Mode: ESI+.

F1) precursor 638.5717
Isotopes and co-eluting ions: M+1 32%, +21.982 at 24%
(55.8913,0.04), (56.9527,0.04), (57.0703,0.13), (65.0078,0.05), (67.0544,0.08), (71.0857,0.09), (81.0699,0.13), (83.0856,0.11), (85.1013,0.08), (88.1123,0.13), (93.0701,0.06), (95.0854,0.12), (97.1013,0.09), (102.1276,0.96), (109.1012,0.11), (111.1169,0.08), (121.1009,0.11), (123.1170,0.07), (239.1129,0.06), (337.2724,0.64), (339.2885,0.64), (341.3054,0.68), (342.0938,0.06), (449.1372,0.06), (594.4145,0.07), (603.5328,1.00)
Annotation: Composition C39H76NO5+; not identified further. Class: Glycerolipids. (p = 0.99). Retention time: 26.8 min. Collision energy 27.5.
Peak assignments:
  57.0703 = C4H9+
  67.0544 = C5H7+
  71.0857 = C5H11+
  81.0699 = C6H9+
  83.0856 = C6H11+
  85.1013 = C6H13+
  93.0701 = C7H9+
  95.0854 = C7H11+
  97.1013 = C7H13+
  109.1012 = C8H13+
  111.1169 = C8H15+
  121.1009 = C9H13+
  123.1170 = C9H15+
  337.2724 = C21H37O3+
  339.2885 = C21H39O3+
  341.3054 = C21H41O3+
  603.5328 = C39H71O4+

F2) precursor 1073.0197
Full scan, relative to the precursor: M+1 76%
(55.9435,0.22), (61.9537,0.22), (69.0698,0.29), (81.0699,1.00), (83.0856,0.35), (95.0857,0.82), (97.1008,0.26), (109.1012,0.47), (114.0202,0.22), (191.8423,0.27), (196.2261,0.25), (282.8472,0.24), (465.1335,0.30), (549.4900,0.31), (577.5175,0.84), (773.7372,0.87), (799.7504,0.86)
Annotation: Ion C69H134NO6+, likely [M+NH4]+ of C69H130O6; structure open. Class: Glycerolipids. (p = 0.96). Retention time: 26.8 min. Collision energy 27.5.
Peak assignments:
  69.0698 = C5H9+
  81.0699 = C6H9+
  83.0856 = C6H11+
  95.0857 = C7H11+
  97.1008 = C7H13+
  109.1012 = C8H13+
  773.7372 = C51H97O4+
  799.7504 = C53H99O4+

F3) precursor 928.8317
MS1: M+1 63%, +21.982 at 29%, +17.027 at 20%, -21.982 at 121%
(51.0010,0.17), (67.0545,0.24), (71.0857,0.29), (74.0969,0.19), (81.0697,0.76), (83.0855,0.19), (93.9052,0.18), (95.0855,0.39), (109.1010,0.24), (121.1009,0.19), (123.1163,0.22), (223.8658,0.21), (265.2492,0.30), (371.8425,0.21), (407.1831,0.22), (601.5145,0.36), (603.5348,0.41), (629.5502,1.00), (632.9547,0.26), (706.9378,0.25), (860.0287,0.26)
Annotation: Composition C59H110NO6+; not identified further. Class: Glycerolipids. (p = 1.00). Retention time: 26.8 min. Collision energy 27.5.
Peak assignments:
  67.0545 = C5H7+
  71.0857 = C5H11+
  81.0697 = C6H9+
  83.0855 = C6H11+
  95.0855 = C7H11+
  109.1010 = C8H13+
  121.1009 = C9H13+
  123.1163 = C9H15+
  603.5348 = C39H71O4+
  629.5502 = C41H73O4+

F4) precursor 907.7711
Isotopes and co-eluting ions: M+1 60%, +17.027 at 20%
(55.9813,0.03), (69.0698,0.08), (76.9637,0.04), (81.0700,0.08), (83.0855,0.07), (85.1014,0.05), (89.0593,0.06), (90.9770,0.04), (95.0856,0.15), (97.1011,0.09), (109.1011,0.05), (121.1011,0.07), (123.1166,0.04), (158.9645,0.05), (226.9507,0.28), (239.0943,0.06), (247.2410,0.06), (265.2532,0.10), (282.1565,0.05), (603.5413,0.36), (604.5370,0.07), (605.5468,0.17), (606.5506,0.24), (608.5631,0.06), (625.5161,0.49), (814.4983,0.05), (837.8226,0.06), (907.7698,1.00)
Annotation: Tentative composition C57H104NaO6+. Retention time: 27.4 min. Collision energy 27.5.
Peak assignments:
  69.0698 = C5H9+
  81.0700 = C6H9+
  83.0855 = C6H11+
  85.1014 = C6H13+
  95.0856 = C7H11+
  97.1011 = C7H13+
  109.1011 = C8H13+
  121.1011 = C9H13+
  123.1166 = C9H15+
  247.2410 = C18H31+
  265.2532 = C18H33O+
  605.5468 = C37H74NaO4+
  907.7698 = C57H104NaO6+ precursor

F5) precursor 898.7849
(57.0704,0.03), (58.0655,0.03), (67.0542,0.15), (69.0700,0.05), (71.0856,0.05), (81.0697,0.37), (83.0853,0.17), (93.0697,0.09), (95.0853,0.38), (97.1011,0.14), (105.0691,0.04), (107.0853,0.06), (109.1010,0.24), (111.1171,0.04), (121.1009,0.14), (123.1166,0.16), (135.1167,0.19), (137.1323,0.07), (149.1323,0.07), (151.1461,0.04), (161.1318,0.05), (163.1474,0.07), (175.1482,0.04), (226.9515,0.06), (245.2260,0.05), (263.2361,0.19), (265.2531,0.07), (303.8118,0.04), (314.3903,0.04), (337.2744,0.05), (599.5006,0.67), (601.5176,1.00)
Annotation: Ion C57H104NO6+, likely [M+NH4]+ of C57H100O6; structure open. Class: Glycerolipids. (p = 0.96). Retention time: 27.5 min. Collision energy 27.5.
Peak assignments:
  67.0542 = C5H7+
  69.0700 = C5H9+
  71.0856 = C5H11+
  81.0697 = C6H9+
  83.0853 = C6H11+
  93.0697 = C7H9+
  95.0853 = C7H11+
  97.1011 = C7H13+
  107.0853 = C8H11+
  109.1010 = C8H13+
  121.1009 = C9H13+
  123.1166 = C9H15+
  135.1167 = C10H15+
  137.1323 = C10H17+
  149.1323 = C11H17+
  161.1318 = C12H17+
  163.1474 = C12H19+
  175.1482 = C13H19+
  245.2260 = C18H29+
  263.2361 = C18H31O+
  265.2531 = C18H33O+
  337.2744 = C21H37O3+
  599.5006 = C39H67O4+
  601.5176 = C39H69O4+

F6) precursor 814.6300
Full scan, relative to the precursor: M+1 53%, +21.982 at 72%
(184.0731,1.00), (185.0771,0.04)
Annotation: PC 38:2, C46H88NO8P, [M+H]+; phosphatidylcholine by its class-specific fragments. Only the total of carbons and double bonds is known. Retention time: 27.5 min. Collision energy 27.5.

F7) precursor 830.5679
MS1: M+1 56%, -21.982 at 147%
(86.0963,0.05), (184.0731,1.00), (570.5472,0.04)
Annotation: Composition C48H81NO8P+; not identified further. Class: Glycerophospholipids. (p = 0.97). Retention time: 27.5 min. Collision energy 27.5.
Peak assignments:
  86.0963 = C5H12N+

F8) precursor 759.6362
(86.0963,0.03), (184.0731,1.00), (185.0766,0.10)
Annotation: Lipid SM 38:1;O2 (C43H87N2O6P, [M+H]+); chains and positions are not fixed. (p = 1.00). Retention time: 27.5 min. Collision energy 27.5.

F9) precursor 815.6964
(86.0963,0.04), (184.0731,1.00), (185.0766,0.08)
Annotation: Lipid SM 42:1;O2 (C47H95N2O6P, [M+H]+); chains and positions are not fixed. (p = 0.92). Retention time: 27.5 min. Collision energy 27.5.

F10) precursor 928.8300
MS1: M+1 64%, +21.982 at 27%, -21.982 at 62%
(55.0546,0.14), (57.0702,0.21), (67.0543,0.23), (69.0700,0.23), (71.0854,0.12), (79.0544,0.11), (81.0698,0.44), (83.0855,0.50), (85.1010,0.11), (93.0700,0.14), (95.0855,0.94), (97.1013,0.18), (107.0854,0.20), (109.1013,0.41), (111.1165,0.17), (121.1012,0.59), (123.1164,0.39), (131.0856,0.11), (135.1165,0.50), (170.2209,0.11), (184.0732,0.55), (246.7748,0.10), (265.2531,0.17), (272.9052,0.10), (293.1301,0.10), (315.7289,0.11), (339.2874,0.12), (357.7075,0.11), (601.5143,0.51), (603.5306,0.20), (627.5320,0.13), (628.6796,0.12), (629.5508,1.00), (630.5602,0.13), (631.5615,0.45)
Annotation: Level 3: TG 56:4 | C59H106O6 | [M+NH4]+. Sum composition; the individual chains are not resolved. Retention time: 27.6 min. Collision energy 27.5.
Peak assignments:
  55.0546 = C4H7+
  57.0702 = C4H9+
  67.0543 = C5H7+
  69.0700 = C5H9+
  71.0854 = C5H11+
  79.0544 = C6H7+
  81.0698 = C6H9+
  83.0855 = C6H11+
  85.1010 = C6H13+
  93.0700 = C7H9+
  95.0855 = C7H11+
  97.1013 = C7H13+
  107.0854 = C8H11+
  109.1013 = C8H13+
  111.1165 = C8H15+
  121.1012 = C9H13+
  123.1164 = C9H15+
  131.0856 = C10H11+
  135.1165 = C10H15+
  265.2531 = C18H33O+
  627.5320 = C41H71O4+
  629.5508 = C41H73O4+

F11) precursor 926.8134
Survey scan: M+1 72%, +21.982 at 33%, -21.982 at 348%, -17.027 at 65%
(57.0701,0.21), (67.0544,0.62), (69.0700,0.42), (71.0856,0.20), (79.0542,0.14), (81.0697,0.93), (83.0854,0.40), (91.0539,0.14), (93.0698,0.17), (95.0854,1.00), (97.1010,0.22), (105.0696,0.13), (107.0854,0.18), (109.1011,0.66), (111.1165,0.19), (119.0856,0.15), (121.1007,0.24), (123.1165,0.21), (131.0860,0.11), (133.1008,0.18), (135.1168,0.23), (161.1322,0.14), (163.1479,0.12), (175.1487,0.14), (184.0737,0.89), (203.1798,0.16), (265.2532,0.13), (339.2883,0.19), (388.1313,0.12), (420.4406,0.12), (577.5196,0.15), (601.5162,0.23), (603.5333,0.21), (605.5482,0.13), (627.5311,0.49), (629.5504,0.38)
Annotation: Formula only (level 4): ion C59H108NO6+; adduct uncertain. Retention time: 27.6 min. Collision energy 27.5.
Peak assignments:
  57.0701 = C4H9+
  67.0544 = C5H7+
  69.0700 = C5H9+
  71.0856 = C5H11+
  79.0542 = C6H7+
  81.0697 = C6H9+
  83.0854 = C6H11+
  91.0539 = C7H7+
  93.0698 = C7H9+
  95.0854 = C7H11+
  97.1010 = C7H13+
  105.0696 = C8H9+
  107.0854 = C8H11+
  109.1011 = C8H13+
  111.1165 = C8H15+
  119.0856 = C9H11+
  121.1007 = C9H13+
  123.1165 = C9H15+
  131.0860 = C10H11+
  133.1008 = C10H13+
  135.1168 = C10H15+
  161.1322 = C12H17+
  163.1479 = C12H19+
  175.1487 = C13H19+
  203.1798 = C15H23+
  265.2532 = C18H33O+
  339.2883 = C21H39O3+
  577.5196 = C37H69O4+
  601.5162 = C39H69O4+
  603.5333 = C39H71O4+
  605.5482 = C39H73O4+
  629.5504 = C41H73O4+

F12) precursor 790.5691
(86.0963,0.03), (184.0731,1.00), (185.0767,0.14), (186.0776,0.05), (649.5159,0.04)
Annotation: Lipid PC O-38:7 (C46H80NO7P, [M+H]+); chains and positions are not fixed. (p = 0.91). Retention time: 27.6 min. Collision energy 27.5.

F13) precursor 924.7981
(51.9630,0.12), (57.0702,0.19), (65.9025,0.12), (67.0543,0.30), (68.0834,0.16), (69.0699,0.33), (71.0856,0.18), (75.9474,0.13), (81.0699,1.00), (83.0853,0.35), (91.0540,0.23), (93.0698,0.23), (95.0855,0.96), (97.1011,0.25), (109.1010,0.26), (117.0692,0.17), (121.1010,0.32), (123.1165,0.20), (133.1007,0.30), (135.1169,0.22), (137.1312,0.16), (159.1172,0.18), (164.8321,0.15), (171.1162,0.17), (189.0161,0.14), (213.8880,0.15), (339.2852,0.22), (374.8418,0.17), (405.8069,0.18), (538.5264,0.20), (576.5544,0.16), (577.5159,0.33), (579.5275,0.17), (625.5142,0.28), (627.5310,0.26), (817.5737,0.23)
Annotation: Composition C57H107NNaO6+; not identified further. This ion alone may not settle the call. (p = 0.91). Retention time: 27.6 min. Collision energy 27.5.
Peak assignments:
  57.0702 = C4H9+
  67.0543 = C5H7+
  69.0699 = C5H9+
  71.0856 = C5H11+
  81.0699 = C6H9+
  83.0853 = C6H11+
  91.0540 = C7H7+
  93.0698 = C7H9+
  95.0855 = C7H11+
  97.1011 = C7H13+
  109.1010 = C8H13+
  117.0692 = C9H9+
  121.1010 = C9H13+
  123.1165 = C9H15+
  133.1007 = C10H13+
  135.1169 = C10H15+
  159.1172 = C12H15+
  171.1162 = C13H15+
  189.0161 = C8H6NaO4+
  339.2852 = C19H40NaO3+
  577.5159 = C35H70NaO4+
  625.5142 = C39H70NaO4+
  627.5310 = C39H72NaO4+

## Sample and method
MS platform: Thermo Q Exactive Orbitrap
This injection: run type: pooled QC; method: positive mode; treatment: High Fat Diet; material: Heart; sample source: Heart; genotype: CHCHD10 S55L Het
Dataset: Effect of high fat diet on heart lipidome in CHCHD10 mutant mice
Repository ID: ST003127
